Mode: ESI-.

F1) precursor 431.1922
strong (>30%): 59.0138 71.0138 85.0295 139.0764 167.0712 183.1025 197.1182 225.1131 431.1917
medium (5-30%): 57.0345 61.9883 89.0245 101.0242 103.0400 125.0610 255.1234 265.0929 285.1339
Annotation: The ion is C20H31O10-. Estimated probability 1.00. CE 27.5.
Assigned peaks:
- 57.0345: C3H5O-
- 59.0138: C2H3O2-
- 71.0138: C3H3O2-
- 85.0295: C4H5O2-
- 89.0245: C3H5O3-
- 101.0242: C4H5O3-
- 103.0400: C4H7O3-
- 125.0610: C7H9O2-
- 139.0764: C8H11O2-
- 167.0712: C9H11O3-
- 183.1025: C10H15O3-
- 197.1182: C11H17O3-
- 225.1131: C12H17O4-
- 265.0929: C10H17O8-
- 431.1917: C20H31O10- precursor

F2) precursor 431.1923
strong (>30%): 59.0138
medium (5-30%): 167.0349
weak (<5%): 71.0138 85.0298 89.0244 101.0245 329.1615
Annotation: The ion is C20H31O10-. Estimated probability 1.00. CE 27.5.
Assigned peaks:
- 59.0138: C2H3O2-
- 167.0349: C8H7O4-

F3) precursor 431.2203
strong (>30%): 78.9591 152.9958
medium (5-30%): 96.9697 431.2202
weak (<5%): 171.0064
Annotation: Lipid LPA 18:3 (C21H37O7P, [M-H]-); chains and positions are not fixed. Estimated probability 0.97. CE 27.5.
Assigned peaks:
- 78.9591: O3P-
- 96.9697: H2O4P-
- 152.9958: C3H6O5P-
- 171.0064: C3H8O6P-
- 431.2202: C21H36O7P- precursor

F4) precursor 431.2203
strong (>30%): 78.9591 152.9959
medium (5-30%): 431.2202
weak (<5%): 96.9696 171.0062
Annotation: Lipid LPA 18:3 (C21H37O7P, [M-H]-); chains and positions are not fixed. Estimated probability 0.97. CE 27.5.
Assigned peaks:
- 78.9591: O3P-
- 96.9696: H2O4P-
- 152.9959: C3H6O5P-
- 431.2202: C21H36O7P- precursor

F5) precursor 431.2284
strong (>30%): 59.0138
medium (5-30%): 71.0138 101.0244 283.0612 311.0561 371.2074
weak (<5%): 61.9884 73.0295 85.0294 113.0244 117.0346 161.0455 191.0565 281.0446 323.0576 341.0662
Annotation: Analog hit: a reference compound | CC(=O)C=CC1C(C)CC(OC2OC(CO)C(O)C(O)C2O)CC1(C)C | [M+HCOO]- | delta +14.0157 | +CH2. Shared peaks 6, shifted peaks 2. So [M+HCOO]- of C20H34O7. Likely change: one more CH2 (methylated form or homolog). The scaffold is a hypothesis. CE 27.5.
Assigned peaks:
- 59.0138: C2H3O2-
- 71.0138: C3H3O2-
- 73.0295: C3H5O2-
- 85.0294: C4H5O2-
- 101.0244: C4H5O3-
- 113.0244: C5H5O3-
- 161.0455: C6H9O5-
- 371.2074: C19H31O7- (C2H4O2 lost)

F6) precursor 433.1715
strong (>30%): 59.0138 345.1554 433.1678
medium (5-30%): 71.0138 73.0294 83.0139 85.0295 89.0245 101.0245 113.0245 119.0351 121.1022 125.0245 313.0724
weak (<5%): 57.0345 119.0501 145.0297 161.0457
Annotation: The ion is C19H29O11-. Estimated probability 1.00. CE 27.5.
Assigned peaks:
- 57.0345: C3H5O-
- 59.0138: C2H3O2-
- 71.0138: C3H3O2-
- 73.0294: C3H5O2-
- 83.0139: C4H3O2-
- 85.0295: C4H5O2-
- 89.0245: C3H5O3-
- 101.0245: C4H5O3-
- 113.0245: C5H5O3-
- 119.0351: C4H7O4-
- 119.0501: C8H7O-
- 121.1022: C9H13-
- 125.0245: C6H5O3-
- 145.0297: C9H5O2-
- 161.0457: C6H9O5-
- 345.1554: C16H25O8- (C3H4O3 lost)
- 433.1678: C19H29O11- precursor

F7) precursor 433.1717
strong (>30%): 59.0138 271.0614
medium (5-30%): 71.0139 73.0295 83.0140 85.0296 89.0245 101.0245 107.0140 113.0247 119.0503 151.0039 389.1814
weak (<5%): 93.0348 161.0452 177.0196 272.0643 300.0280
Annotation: The ion is C19H29O11-. Estimated probability 1.00. CE 27.5.
Assigned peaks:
- 59.0138: C2H3O2-
- 71.0139: C3H3O2-
- 73.0295: C3H5O2-
- 83.0140: C4H3O2-
- 85.0296: C4H5O2-
- 89.0245: C3H5O3-
- 93.0348: C6H5O-
- 101.0245: C4H5O3-
- 113.0247: C5H5O3-
- 119.0503: C8H7O-
- 161.0452: C6H9O5-
- 389.1814: C18H29O9- (CO2 lost)

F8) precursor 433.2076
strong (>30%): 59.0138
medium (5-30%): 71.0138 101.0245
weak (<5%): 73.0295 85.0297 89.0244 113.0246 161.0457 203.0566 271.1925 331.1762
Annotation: The ion is C20H33O10-. Estimated probability 1.00. CE 27.5.
Assigned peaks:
- 59.0138: C2H3O2-
- 71.0138: C3H3O2-
- 101.0245: C4H5O3-
- 331.1762: C16H27O7-

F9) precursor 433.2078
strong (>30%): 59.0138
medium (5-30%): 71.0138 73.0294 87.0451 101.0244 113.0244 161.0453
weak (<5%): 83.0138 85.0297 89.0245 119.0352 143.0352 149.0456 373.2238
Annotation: The ion is C20H33O10-. Estimated probability 1.00. CE 27.5.
Assigned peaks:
- 59.0138: C2H3O2-
- 71.0138: C3H3O2-
- 73.0294: C3H5O2-
- 83.0138: C4H3O2-
- 87.0451: C4H7O2-
- 101.0244: C4H5O3-
- 113.0244: C5H5O3-
- 161.0453: C6H9O5-

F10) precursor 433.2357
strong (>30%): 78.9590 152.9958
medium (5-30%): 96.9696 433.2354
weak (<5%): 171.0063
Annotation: Likely formula C21H39O7P ([M-H]-, ion C21H38O7P-). Likely class: Glycerophospholipids. Estimated probability 1.00. CE 27.5.
Assigned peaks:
- 78.9590: O3P-
- 96.9696: H2O4P-
- 152.9958: C3H6O5P-
- 171.0063: C3H8O6P-
- 433.2354: C21H38O7P- precursor

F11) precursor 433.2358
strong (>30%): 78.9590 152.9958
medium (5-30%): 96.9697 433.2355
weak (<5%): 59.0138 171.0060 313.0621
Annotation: Likely formula C21H39O7P ([M-H]-, ion C21H38O7P-). Likely class: Glycerophospholipids. Estimated probability 1.00. CE 27.5.
Assigned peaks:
- 78.9590: O3P-
- 96.9697: H2O4P-
- 152.9958: C3H6O5P-
- 433.2355: C21H38O7P- precursor

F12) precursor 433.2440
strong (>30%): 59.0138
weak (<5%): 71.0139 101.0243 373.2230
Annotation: The ion is C21H37O9-. Estimated probability 0.99. CE 27.5.
Assigned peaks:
- 59.0138: C2H3O2-

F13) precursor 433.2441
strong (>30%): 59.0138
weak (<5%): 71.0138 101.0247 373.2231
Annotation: The ion is C21H37O9-. Estimated probability 0.99. CE 27.5.
Assigned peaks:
- 59.0138: C2H3O2-

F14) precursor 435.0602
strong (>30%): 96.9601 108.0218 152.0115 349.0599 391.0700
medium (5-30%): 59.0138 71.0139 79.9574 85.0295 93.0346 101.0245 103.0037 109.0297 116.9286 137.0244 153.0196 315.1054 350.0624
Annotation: Likely formula C16H20O12S ([M-H]-, ion C16H19O12S-). Estimated probability 0.92. CE 27.5.
Assigned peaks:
- 59.0138: C2H3O2-
- 71.0139: C3H3O2-
- 85.0295: C4H5O2-
- 93.0346: C6H5O-
- 96.9601: HO4S-
- 101.0245: C4H5O3-
- 103.0037: C3H3O4-
- 108.0218: C6H4O2-•
- 109.0297: C6H5O2-
- 137.0244: C7H5O3-
- 152.0115: C7H4O4-•
- 153.0196: C7H5O4-
- 349.0599: C13H17O9S- (C3H2O3 lost)

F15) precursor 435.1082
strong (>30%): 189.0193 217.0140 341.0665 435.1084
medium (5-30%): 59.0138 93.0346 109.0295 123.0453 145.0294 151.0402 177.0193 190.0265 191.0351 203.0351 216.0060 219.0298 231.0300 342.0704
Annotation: Likely formula C24H20O8 ([M-H]-, ion C24H19O8-). Likely class: Flavonoids. Estimated probability 1.00. CE 27.5.
Chance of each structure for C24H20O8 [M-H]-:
- O=C1CC(c2ccc(O)cc2)c2c(O)cc3c(c2O1)CC(O)C(c1ccc(O)c(O)c1)O3 (in silico), p=9%
- O=C1CC(c2ccc(O)cc2)c2c(cc(O)c3c2OC(c2ccc(O)c(O)c2)C(O)C3)O1, p=8%
- not listed, p=83%
Assigned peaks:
- 59.0138: C2H3O2-
- 93.0346: C6H5O-
- 109.0295: C6H5O2-
- 123.0453: C7H7O2-
- 145.0294: C9H5O2-
- 151.0402: C8H7O3-
- 177.0193: C9H5O4-
- 191.0351: C10H7O4-
- 203.0351: C11H7O4-
- 219.0298: C11H7O5-
- 231.0300: C12H7O5-
- 341.0665: C18H13O7- (C6H6O lost)
- 435.1084: C24H19O8- precursor

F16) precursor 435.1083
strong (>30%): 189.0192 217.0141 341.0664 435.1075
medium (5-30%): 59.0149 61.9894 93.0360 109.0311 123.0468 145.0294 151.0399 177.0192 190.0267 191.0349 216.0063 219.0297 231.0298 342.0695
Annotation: The ion is C24H19O8-. Likely class: Flavonoids. Estimated probability 1.00. CE 27.5.
Assigned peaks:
- 59.0149: C2H3O2-
- 145.0294: C9H5O2-
- 151.0399: C8H7O3-
- 177.0192: C9H5O4-
- 190.0267: C10H6O4-•
- 191.0349: C10H7O4-
- 219.0297: C11H7O5-
- 231.0298: C12H7O5-
- 341.0664: C18H13O7- (C6H6O lost)
- 435.1075: C24H19O8- precursor

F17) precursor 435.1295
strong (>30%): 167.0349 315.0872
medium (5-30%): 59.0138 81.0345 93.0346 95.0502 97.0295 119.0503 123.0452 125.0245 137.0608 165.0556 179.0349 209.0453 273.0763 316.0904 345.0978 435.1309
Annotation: Nothofagin, C21H24O10, [M-H]-, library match (level 2). SMILES C(=O)(CCc1ccc(O)cc1)c1c(O)cc(O)c(C2OC(CO)C(O)C(O)C2O)c1O. CE 27.5.
Assigned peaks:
- 81.0345: C5H5O-
- 93.0346: C6H5O- (*c1ccc(O)cc1)
- 95.0502: C6H7O-
- 97.0295: C5H5O2-
- 119.0503: C8H7O- (*CCc1ccc(O)cc1)
- 123.0452: C7H7O2-
- 125.0245: C6H5O3-
- 137.0608: C8H9O2-
- 165.0556: C9H9O3-
- 167.0349: C8H7O4-
- 179.0349: C9H7O4-
- 209.0453: C10H9O5-
- 315.0872: C17H15O6-
- 345.0978: C18H17O7- (C3H6O3 lost)
- 435.1309: C21H23O10- precursor

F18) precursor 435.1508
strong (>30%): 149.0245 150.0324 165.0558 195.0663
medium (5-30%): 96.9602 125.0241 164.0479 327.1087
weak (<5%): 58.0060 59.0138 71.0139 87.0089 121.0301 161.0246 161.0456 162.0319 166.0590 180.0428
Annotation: The ion is C18H27O12-. Estimated probability 0.96. CE 27.5.
Chance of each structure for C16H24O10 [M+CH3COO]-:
- COc1cc(C(O)C(O)CO)ccc1OC1OC(CO)C(O)C(O)C1O, p=18%
- Guaiacylglycerol 2-glucoside, COc1cc(C(O)C(CO)OC2OC(CO)C(O)C(O)C2O)ccc1O, p=8%
- not listed, p=74%
Assigned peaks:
- 59.0138: C2H3O2-
- 87.0089: C3H3O3-
- 125.0241: C6H5O3-
- 149.0245: C8H5O3-
- 150.0324: C8H6O3-•
- 161.0456: C6H9O5-
- 164.0479: C9H8O3-•
- 165.0558: C9H9O3-
- 195.0663: C10H11O4-
- 327.1087: C15H19O8-

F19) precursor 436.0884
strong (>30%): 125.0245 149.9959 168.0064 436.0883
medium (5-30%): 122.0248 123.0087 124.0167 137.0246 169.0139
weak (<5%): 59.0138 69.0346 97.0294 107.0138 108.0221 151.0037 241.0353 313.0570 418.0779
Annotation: Likely formula C19H19NO11 ([M-H]-, ion C19H18NO11-). Estimated probability 0.97. CE 27.5.
Assigned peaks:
- 59.0138: C2H3O2-
- 69.0346: C4H5O-
- 97.0294: C5H5O2-
- 122.0248: C6H4NO2-
- 124.0167: C6H4O3-•
- 125.0245: C6H5O3-
- 137.0246: C7H5O3-
- 168.0064: C7H4O5-•
- 169.0139: C7H5O5-
- 241.0353: C10H9O7-
- 313.0570: C13H13O9-
- 418.0779: C19H16NO10- (H2O lost)
- 436.0883: C19H18NO11- precursor

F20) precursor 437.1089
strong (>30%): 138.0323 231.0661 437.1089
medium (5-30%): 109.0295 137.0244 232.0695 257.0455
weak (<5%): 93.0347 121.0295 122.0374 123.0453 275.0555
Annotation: Likely formula C20H22O11 ([M-H]-, ion C20H21O11-). Estimated probability 0.99. CE 27.5.
Assigned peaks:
- 93.0347: C6H5O-
- 109.0295: C6H5O2-
- 137.0244: C7H5O3-
- 138.0323: C7H6O3-•
- 231.0661: C13H11O4-
- 257.0455: C14H9O5-
- 437.1089: C20H21O11- precursor

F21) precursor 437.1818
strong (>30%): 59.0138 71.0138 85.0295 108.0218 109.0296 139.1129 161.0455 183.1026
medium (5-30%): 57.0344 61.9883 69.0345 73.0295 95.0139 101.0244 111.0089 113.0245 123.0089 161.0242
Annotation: The ion is C22H29O9-. Estimated probability 1.00. CE 27.5.
Assigned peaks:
- 57.0344: C3H5O-
- 59.0138: C2H3O2-
- 69.0345: C4H5O-
- 71.0138: C3H3O2-
- 73.0295: C3H5O2-
- 85.0295: C4H5O2-
- 95.0139: C5H3O2-
- 101.0244: C4H5O3-
- 108.0218: C6H4O2-•
- 109.0296: C6H5O2-
- 111.0089: C5H3O3-
- 113.0245: C5H5O3-
- 139.1129: C9H15O-
- 161.0242: C9H5O3-
- 161.0455: C6H9O5-
- 183.1026: C10H15O3-

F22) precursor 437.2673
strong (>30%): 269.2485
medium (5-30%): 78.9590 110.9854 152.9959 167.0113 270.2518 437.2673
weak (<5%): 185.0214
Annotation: Likely formula C21H43O7P ([M-H]-, ion C21H42O7P-). Likely class: Glycerophospholipids. Estimated probability 0.99. CE 27.5.
Chance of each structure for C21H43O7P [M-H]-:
- CCCCCCCCCCCCCCCCC(=O)OCC(O)COP(=O)(O)OC (in silico), p=15%
- CCCCCCCCCCCCCCCCC(=O)OC(CO)COP(=O)(O)OC (in silico), p=3%
- not listed, p=82%
Assigned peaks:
- 78.9590: O3P-
- 110.9854: CH4O4P-
- 152.9959: C3H6O5P-
- 167.0113: C4H8O5P-
- 269.2485: C17H33O2-
- 437.2673: C21H42O7P- precursor

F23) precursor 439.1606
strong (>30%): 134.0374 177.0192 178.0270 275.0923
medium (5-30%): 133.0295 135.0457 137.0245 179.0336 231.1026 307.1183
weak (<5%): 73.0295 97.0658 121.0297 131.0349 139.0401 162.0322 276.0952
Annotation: Likely formula C21H28O10 ([M-H]-, ion C21H27O10-). Estimated probability 0.91. CE 27.5.
Assigned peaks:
- 131.0349: C5H7O4-
- 133.0295: C8H5O2-
- 134.0374: C8H6O2-•
- 135.0457: C8H7O2-
- 137.0245: C7H5O3-
- 139.0401: C7H7O3-
- 177.0192: C9H5O4-
- 178.0270: C9H6O4-•
- 231.1026: C14H15O3-
- 275.0923: C15H15O5-

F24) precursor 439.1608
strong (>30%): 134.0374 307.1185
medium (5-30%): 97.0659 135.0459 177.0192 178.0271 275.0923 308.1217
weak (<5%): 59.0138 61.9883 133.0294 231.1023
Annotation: Likely formula C21H28O10 ([M-H]-, ion C21H27O10-). Estimated probability 0.96. CE 27.5.
Assigned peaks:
- 97.0659: C6H9O-
- 134.0374: C8H6O2-•
- 135.0459: C8H7O2-
- 177.0192: C9H5O4-
- 178.0271: C9H6O4-•
- 275.0923: C15H15O5-
- 307.1185: C16H19O6-

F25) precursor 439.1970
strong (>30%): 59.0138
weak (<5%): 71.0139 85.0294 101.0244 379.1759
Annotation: The ion is C22H31O9-. Estimated probability 0.99. CE 27.5.
Assigned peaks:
- 59.0138: C2H3O2-
- 379.1759: C20H27O7- (C2H4O2 lost)

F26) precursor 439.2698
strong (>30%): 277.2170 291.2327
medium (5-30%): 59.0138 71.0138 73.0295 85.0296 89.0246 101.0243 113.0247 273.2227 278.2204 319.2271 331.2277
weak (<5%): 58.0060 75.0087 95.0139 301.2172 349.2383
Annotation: Likely formula C24H40O7 ([M-H]-, ion C24H39O7-). Estimated probability 0.98. CE 27.5.
Assigned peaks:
- 59.0138: C2H3O2-
- 71.0138: C3H3O2-
- 73.0295: C3H5O2-
- 75.0087: C2H3O3-
- 85.0296: C4H5O2-
- 89.0246: C3H5O3-
- 95.0139: C5H3O2-
- 101.0243: C4H5O3-
- 113.0247: C5H5O3-
- 273.2227: C19H29O-
- 277.2170: C18H29O2-
- 291.2327: C19H31O2-
- 301.2172: C20H29O2-
- 331.2277: C21H31O3-
- 349.2383: C21H33O4- (C3H6O3 lost)

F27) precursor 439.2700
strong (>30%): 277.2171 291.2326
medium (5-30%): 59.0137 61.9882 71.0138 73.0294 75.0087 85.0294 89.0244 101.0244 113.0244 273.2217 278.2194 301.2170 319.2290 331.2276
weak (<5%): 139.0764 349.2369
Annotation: Likely formula C24H40O7 ([M-H]-, ion C24H39O7-). Estimated probability 0.97. CE 27.5.
Assigned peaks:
- 59.0137: C2H3O2-
- 71.0138: C3H3O2-
- 73.0294: C3H5O2-
- 75.0087: C2H3O3-
- 85.0294: C4H5O2-
- 89.0244: C3H5O3-
- 101.0244: C4H5O3-
- 113.0244: C5H5O3-
- 277.2171: C18H29O2-
- 319.2290: C20H31O3-
- 331.2276: C21H31O3-

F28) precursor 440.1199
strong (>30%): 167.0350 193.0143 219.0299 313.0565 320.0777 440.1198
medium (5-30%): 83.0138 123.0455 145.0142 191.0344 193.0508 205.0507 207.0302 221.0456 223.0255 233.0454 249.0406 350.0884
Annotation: Best ion formula, uncertain: C19H22NO11-. Estimated probability 0.90. CE 27.5.
Assigned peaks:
- 83.0138: C4H3O2-
- 123.0455: C7H7O2-
- 145.0142: C5H5O5-
- 167.0350: C8H7O4-
- 193.0143: C9H5O5-
- 193.0508: C10H9O4-
- 205.0507: C11H9O4-
- 207.0302: C10H7O5-
- 219.0299: C11H7O5-
- 221.0456: C11H9O5-
- 223.0255: C10H7O6-
- 233.0454: C12H9O5-
- 249.0406: C12H9O6-
- 313.0565: C13H13O9-
- 320.0777: C15H14NO7-
- 350.0884: C16H16NO8- (C3H6O3 lost)
- 440.1198: C19H22NO11- precursor

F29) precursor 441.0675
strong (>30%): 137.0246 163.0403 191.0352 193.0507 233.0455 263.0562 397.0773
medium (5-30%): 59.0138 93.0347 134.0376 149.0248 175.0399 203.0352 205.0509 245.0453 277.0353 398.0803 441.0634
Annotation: Likely formula C18H18O13 ([M-H]-, ion C18H17O13-). Estimated probability 0.96. CE 27.5.
Assigned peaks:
- 59.0138: C2H3O2-
- 93.0347: C6H5O-
- 134.0376: C8H6O2-•
- 137.0246: C7H5O3-
- 149.0248: C8H5O3-
- 163.0403: C9H7O3-
- 175.0399: C10H7O3-
- 191.0352: C10H7O4-
- 193.0507: C10H9O4-
- 203.0352: C11H7O4-
- 205.0509: C11H9O4-
- 233.0455: C12H9O5-
- 245.0453: C13H9O5-
- 263.0562: C13H11O6-
- 277.0353: C13H9O7-
- 397.0773: C17H17O11- (CO2 lost)
- 441.0634: C18H17O13- precursor

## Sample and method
Source given for the study: Zanthoxylum armatum
Mass spectrometer: Q Exactive
Project: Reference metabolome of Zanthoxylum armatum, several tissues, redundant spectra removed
